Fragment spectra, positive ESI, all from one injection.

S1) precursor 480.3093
strong (>30%): 339.290 [C21H39O3+]
medium (5-30%): 89.060 [C4H9O2+] 133.087 [C6H13O3+] 165.090 216.063 308.295 [C20H38NO+] 340.296 419.252 462.300 [C23H45NO6P+] 480.308 [C23H47NO7P+ (precursor)]
weak (<5%): 83.087 85.100 87.044 95.086 103.043 121.067 121.106 124.081 134.096 135.101 144.078 155.013 166.095 177.115 198.054 209.118 217.195 265.254 333.185 420.261 421.238 425.342 426.342 443.350 462.349 463.302
Interpretation: Lipid: LPE 18:1 (C23H46NO7P, [M+H]+). Eluted at 4.3 min.

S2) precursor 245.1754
strong (>30%): 87.045 [C4H7O2+] 115.039 [C5H7O3+]
medium (5-30%): 133.049 171.103 [C9H15O3+]
weak (<5%): 81.071 124.085 189.110 202.182
Interpretation: C13H25O4+; most likely C13H24O4 as [M+H]+. No structure assigned. (p = 0.99). Eluted at 4.3 min.
Possible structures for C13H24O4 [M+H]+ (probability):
  dibutyl pentanedioate, CCCCOC(=O)CCCC(=O)OCCCC (0.11)
  bis(2-methylpropyl) pentanedioate, CC(C)COC(=O)CCCC(=O)OCC(C)C (0.09)
  dibutyl 2-methylbutanedioate, CCCCOC(=O)CC(C)C(=O)OCCCC (0.06)
  other (0.74)

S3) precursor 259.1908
strong (>30%): 101.061 [C5H9O2+ (piece *C(=O)OCCCC)] 111.044 [C6H7O2+] 129.055 [C6H9O3+] 147.065 [C6H11O4+] 185.117 [C10H17O3+ (piece *C(=O)CCCCC(=O)OCCCC)]
medium (5-30%): 83.049 [C5H7O+] 203.130 [C10H19O4+ (piece *OC(=O)CCCCC(=O)OCCCC)]
weak (<5%): 100.075 102.064 112.049 118.070 130.060 139.881 148.071 186.124
Interpretation: dibutyladipate, C14H26O4, [M+H]+, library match (level 2). SMILES O=C(CCCCC(=O)OCCCC)OCCCC. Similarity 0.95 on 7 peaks. Eluted at 4.5 min.

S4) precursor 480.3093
strong (>30%): 339.290
medium (5-30%): 308.295 [C20H38NO+] 340.294 419.256 [C21H40O6P+] 462.297 480.309 [C23H47NO7P+ (precursor)]
weak (<5%): 81.073 83.086 89.060 95.088 97.099 121.065 133.085 142.026 155.010 165.091 216.063 265.254 309.301 341.294 425.340 443.349 462.337 463.301
Interpretation: [M+H]+ of LPE 18:1, C23H46NO7P (rule-based lipid annotation). Eluted at 4.3 min.

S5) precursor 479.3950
strong (>30%): 89.060 133.087
medium (5-30%): 85.102 [C6H13+] 97.103 [C7H13+] 99.117 [C7H15+] 127.148 [C9H19+] 141.166 [C10H21+] 177.112 197.227 [C14H29+] 239.148 283.177 [C12H27O7+] 285.278 479.396 [C26H55O7+ (precursor)]
weak (<5%): 83.087 87.044 90.064 91.074 107.070 [C4H11O3+] 111.117 113.133 117.091 125.132 134.091 142.171 151.096 155.181 179.071 195.124 221.136 241.251 269.243 284.178 435.366 477.343
Interpretation: C26H55O7+; most likely C26H54O7 as [M+H]+. No structure assigned. (p = 0.99). Eluted at 5.4 min.
Possible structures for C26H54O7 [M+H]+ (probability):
  3,6,9,12,15,18-Hexaoxadotriacontan-1-ol, CCCCCCCCCCCCCCOCCOCCOCCOCCOCCOCCO (0.47)
  other (0.53)

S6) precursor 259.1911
strong (>30%): 101.061 [C5H9O2+ (piece *C(=O)OCCCC)] 111.045 [C6H7O2+] 129.055 [C6H9O3+] 147.066 [C6H11O4+] 185.118 [C10H17O3+ (piece *C(=O)CCCCC(=O)OCCCC)]
medium (5-30%): 83.051
weak (<5%): 98.018 130.057 148.068 157.099 186.124 203.137 230.247 240.273 259.193 [C14H27O4+ (precursor)]
Interpretation: C14H26O4, seen as [M+H]+. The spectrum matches dibutyladipate, C(CCC(=O)OCCCC)CC(=O)OCCCC (MSI level 2). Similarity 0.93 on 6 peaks. Eluted at 4.5 min.

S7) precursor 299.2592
strong (>30%): 97.101 [C7H13+] 111.119 141.128 [C9H17O+] 245.226 253.254 [C17H33O+] 263.238 [C18H31O+] 281.247 299.260 [C18H35O3+ (precursor)]
medium (5-30%): 79.055 [C6H7+] 81.071 [C6H9+] 83.087 93.072 95.087 [C7H11+] 107.086 [C8H11+] 109.102 [C8H13+] 119.084 121.102 [C9H13+] 123.118 [C9H15+] 125.098 133.103 [C10H13+] 137.132 147.118 [C11H15+] 151.113 [C10H15O+] 161.133 [C12H17+] 163.150 165.128 165.162 167.146 175.147 179.144 181.158 193.158 207.174 235.243 [C17H31+] 254.259 264.242
Interpretation: Composition C18H35O3+; not identified further. Class: Fatty Acyls. (p = 1.00). Eluted at 5.1 min.

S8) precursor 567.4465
strong (>30%): 89.060 [C4H9O2+] 133.086 [C6H13O3+] 177.112
medium (5-30%): 83.086 [C6H11+] 85.102 [C6H13+] 87.044 [C4H7O2+] 97.101 [C7H13+] 99.118 [C7H15+] 107.071 [C4H11O3+] 117.092 [C6H13O2+] 197.227 [C14H29+] 221.140 [C10H21O5+] 241.252 269.248 [C17H33O2+] 283.261 285.278 327.204 [C14H31O8+] 329.305 371.228 [C16H35O9+] 567.439
weak (<5%): 90.064 111.115 112.124 113.134 125.133 [C9H17+] 127.149 134.090 135.100 141.166 166.094 178.115 239.146 310.280 372.227 435.370 523.417
Interpretation: C30H63O9+; most likely C30H62O9 as [M+H]+. No structure assigned. Class: Organooxygen compounds. (p = 0.94). Eluted at 5.3 min.
Possible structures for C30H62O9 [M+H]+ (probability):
  CCCCCCCCCCCCCCOCCOCCOCCOCCOCCOCCOCCOCCO (0.49)
  other (0.51)

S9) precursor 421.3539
strong (>30%): 89.060 133.087 239.150 [C10H23O6+]
medium (5-30%): 85.102 [C6H13+] 99.118 [C7H15+] 107.072 [C4H11O3+] 113.134 127.151 134.091 151.097 [C6H15O4+] 177.113 183.211 [C13H27+] 195.120 227.240 421.351 [C23H49O6+ (precursor)]
weak (<5%): 89.014 90.062 97.102 109.100 111.116 135.101 141.166 154.104 155.098 162.208 176.942 199.133 202.165 240.111 240.149 271.267 291.231 299.226 361.230 379.323 419.281
Interpretation: C23H49O6+; most likely C23H48O6 as [M+H]+. No structure assigned. (p = 0.95). Eluted at 5.1 min.
Possible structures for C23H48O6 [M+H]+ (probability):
  2-[2-[2-[2-(2-tridecoxyethoxy)ethoxy]ethoxy]ethoxy]ethanol, CCCCCCCCCCCCCOCCOCCOCCOCCOCCO (0.46)
  CC(C)CC(C)CC(C)CC(C)COCCOCCOCCOCCOCCO (0.04)
  CC(C)CC(C)CCCC(C)CCOCCOCCOCCOCCOCCO (0.03)
  other (0.47)

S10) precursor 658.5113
strong (>30%): 89.061 [C4H9O2+] 133.086 [C6H13O3+] 177.113 [C8H17O4+] 641.484 [C33H69O11+] 658.510 [C33H72NO11+ (precursor)]
medium (5-30%): 85.103 103.040 [C4H7O3+] 117.091 [C6H13O2+] 131.071 [C6H11O3+] 221.140 [C10H21O5+] 227.238 [C15H31O+] 271.263 [C17H35O2+] 315.290 [C19H39O3+] 459.282 [C20H43O11+] 642.485
weak (<5%): 87.045 [C4H7O2+] 90.064 97.104 99.117 [C7H15+] 111.117 [C8H15+] 134.089 161.117 [C8H17O3+] 175.097 [C8H15O4+] 205.146 239.149 265.163 283.180 327.204 [C14H31O8+] 353.212 357.277 359.320 415.256 [C18H39O10+] 465.379 553.427 597.465 643.491
Interpretation: Composition C33H72NO11+; not identified further. (p = 0.99). Eluted at 4.8 min.

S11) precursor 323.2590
strong (>30%): 81.071 [C6H9+] 95.086 [C7H11+] 99.044 [C5H7O2+] 107.086 [C8H11+] 109.102 [C8H13+] 111.117 [C8H15+] 117.055 121.101 [C9H13+] 123.118 135.118 [C10H15+] 137.132 149.134 161.135 163.148 191.180 [C14H23+] 193.197 249.187 [C16H25O2+] 305.250 [C20H33O2+]
medium (5-30%): 93.072 97.103 [C7H13+] 98.983 119.086 [C9H11+] 125.136 133.101 [C10H13+] 138.137 147.116 175.149 [C13H19+] 177.129 [C12H17O+] 181.126 195.137 205.156 209.151 223.173 235.166 287.240 [C20H31O+] 323.262 [C20H35O3+ (precursor)]
Interpretation: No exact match. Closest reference: FA 20:4 ([M+H]+ 305.2475), shifted by +18.0106 (+H2O). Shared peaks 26, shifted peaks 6. That gives C20H35O3+. The scaffold is a hypothesis. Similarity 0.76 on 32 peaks. Eluted at 4.8 min.

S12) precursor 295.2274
strong (>30%): 99.081 [C6H11O+] 179.144 [C12H19O+] 277.217 [C18H29O2+]
medium (5-30%): 79.056 [C6H7+] 81.070 [C6H9+] 83.086 [C6H11+] 91.055 [C7H7+] 93.070 [C7H9+] 95.086 [C7H11+] 107.087 [C8H11+] 119.086 [C9H11+] 121.102 [C9H13+] 133.102 [C10H13+] 135.117 [C10H15+] 137.097 [C9H13O+] 141.090 147.117 [C11H15+] 149.135 151.111 153.129 161.135 163.116 180.146 195.136 221.152 235.169 259.207 [C18H27O+] 278.222 295.225 [C18H31O3+ (precursor)]
weak (<5%): 81.035 97.065 [C6H9O+] 105.070 [C8H9+] 131.088 152.118 167.109 177.127
Interpretation: [M+H]+ of FA 18:3;O, C18H30O3; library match, given at the level the spectrum supports. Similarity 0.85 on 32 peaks. Eluted at 4.5 min.

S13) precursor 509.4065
strong (>30%): 89.061 133.087
medium (5-30%): 85.102 [C6H13+] 97.103 [C7H13+] 99.117 [C7H15+] 107.071 [C4H11O3+] 113.134 117.092 [C6H13O2+] 127.147 134.090 177.114 183.212 [C13H27+] 227.239 [C15H31O+] 239.148 271.265 [C17H35O2+] 315.292 [C19H39O3+] 327.200 507.294 509.405 [C27H57O8+ (precursor)]
weak (<5%): 87.045 [C4H7O2+] 90.065 91.077 111.120 114.136 125.134 131.074 141.164 175.099 178.119 184.217 195.124 221.138 265.165 283.175 [C12H27O7+] 316.293 506.323
Interpretation: C27H57O8+; most likely C27H56O8 as [M+H]+. No structure assigned. Class: Organooxygen compounds. (p = 0.97). Eluted at 5.0 min.
Possible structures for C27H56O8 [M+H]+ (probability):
  CCCCCCCCCCCCCOCCOCCOCCOCCOCCOCCOCCO (0.13)
  CC(C)CCCCCCCCCCOCCOCCOCCOCCOCCOCCOCCO (0.09)
  other (0.78)

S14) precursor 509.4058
strong (>30%): 89.060 133.086
medium (5-30%): 85.102 [C6H13+] 90.065 99.118 [C7H15+] 107.072 [C4H11O3+] 111.118 [C8H15+] 113.134 [C8H17+] 117.089 177.114 178.115 183.211 [C13H27+] 221.142 239.151 [C10H23O6+] 327.202 [C14H31O8+] 506.321 507.293 509.409 [C27H57O8+ (precursor)]
weak (<5%): 87.044 97.104 109.100 124.082 127.144 131.070 [C6H11O3+] 134.090 167.092 227.244 233.081 255.232 271.259 283.179 328.201 422.356 447.293 465.369 470.286
Interpretation: C27H57O8+; most likely C27H56O8 as [M+H]+. No structure assigned. (p = 0.97). Eluted at 5.0 min.
Possible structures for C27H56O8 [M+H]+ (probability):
  CCCCCCCCCCCCCOCCOCCOCCOCCOCCOCCOCCO (0.13)
  CC(C)CCCCCCCCCCOCCOCCOCCOCCOCCOCCOCCO (0.09)
  other (0.78)

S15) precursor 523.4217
strong (>30%): 89.061 133.086 177.112
medium (5-30%): 85.102 [C6H13+] 97.102 [C7H13+] 99.117 [C7H15+] 107.070 117.092 [C6H13O2+] 127.148 [C9H19+] 134.091 197.227 [C14H29+] 221.139 285.278 327.200 523.422 [C28H59O8+ (precursor)]
weak (<5%): 83.087 87.044 90.064 91.077 111.117 [C8H15+] 113.133 125.132 135.102 135.118 139.149 141.165 [C10H21+] 155.182 178.117 222.148 239.147 241.251 242.257 269.247 270.255 283.180 329.304
Interpretation: C28H59O8+; most likely C28H58O8 as [M+H]+. No structure assigned. (p = 0.95). Eluted at 5.3 min.
Possible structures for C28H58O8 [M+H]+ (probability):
  CCCCCCCCCCCCCCOCCOCCOCCOCCOCCOCCOCCO (0.45)
  other (0.55)

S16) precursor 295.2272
strong (>30%): 151.112 [C10H15O+] 277.217 [C18H29O2+]
medium (5-30%): 81.070 [C6H9+] 93.073 95.050 [C6H7O+] 95.088 99.082 [C6H11O+] 105.071 [C8H9+] 107.087 109.102 [C8H13+] 111.080 113.096 [C7H13O+] 119.088 121.102 [C9H13+] 125.098 135.115 150.027 152.114 161.131 163.111 165.129 167.141 179.142 231.210 249.224 259.207 [C18H27O+] 278.220 281.060 295.228 [C18H31O3+ (precursor)]
weak (<5%): 79.054 [C6H7+] 149.097 [C10H13O+] 179.106 195.140 241.198 278.263 293.227
Interpretation: Composition C18H31O3+; not identified further. (p = 1.00). Eluted at 4.6 min.

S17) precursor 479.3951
strong (>30%): 89.061 133.087
medium (5-30%): 85.102 [C6H13+] 99.118 107.071 [C4H11O3+] 113.134 [C8H17+] 177.113 197.226 283.176 [C12H27O7+] 285.281 [C18H37O2+] 479.390
weak (<5%): 83.087 86.103 87.045 [C4H7O2+] 90.065 91.076 [C4H11O2+] 97.101 111.120 117.094 118.096 125.133 126.140 127.148 134.090 141.163 178.112 195.122 196.127 198.227 221.141 239.148 241.251 269.254 284.176 391.334 435.367
Interpretation: C26H55O7+; most likely C26H54O7 as [M+H]+. No structure assigned. (p = 0.98). Eluted at 5.4 min.
Possible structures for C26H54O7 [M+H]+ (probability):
  3,6,9,12,15,18-Hexaoxadotriacontan-1-ol, CCCCCCCCCCCCCCOCCOCCOCCOCCOCCOCCO (0.47)
  other (0.53)

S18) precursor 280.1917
strong (>30%): 95.086 [C7H11+] 224.129 [C12H18NO3+] 280.192 [C16H26NO3+ (precursor)]
medium (5-30%): 81.072 93.071 [C7H9+] 109.102 [C8H13+] 123.118 [C9H15+] 137.133 [C10H17+] 150.092 [C9H12NO+] 194.084 195.091 [C10H13NO3+•] 209.156 225.128
weak (<5%): 82.074 96.070 96.091 97.069 106.067 107.086 [C8H11+] 118.923 120.067 [C4H10NO3+] 123.080 [C8H11O+] 134.064 135.104 147.082 [C10H11O+] 151.150 165.092 [C10H13O2+] 165.131 165.162 173.136 191.139 195.139 [C12H19O2+] 195.177 209.101 250.129 261.235
Interpretation: Composition C16H26NO3+; not identified further. (p = 0.99). Eluted at 4.3 min.

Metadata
Source: Homo sapiens
Acquired on: maXis
Method: RP C18 LC-MS/MS positive, maXis qTOF
Material: feces (swab extract)
Extract: 90% ethanol
Project: AMG 500 antibiotics 09222016
Repository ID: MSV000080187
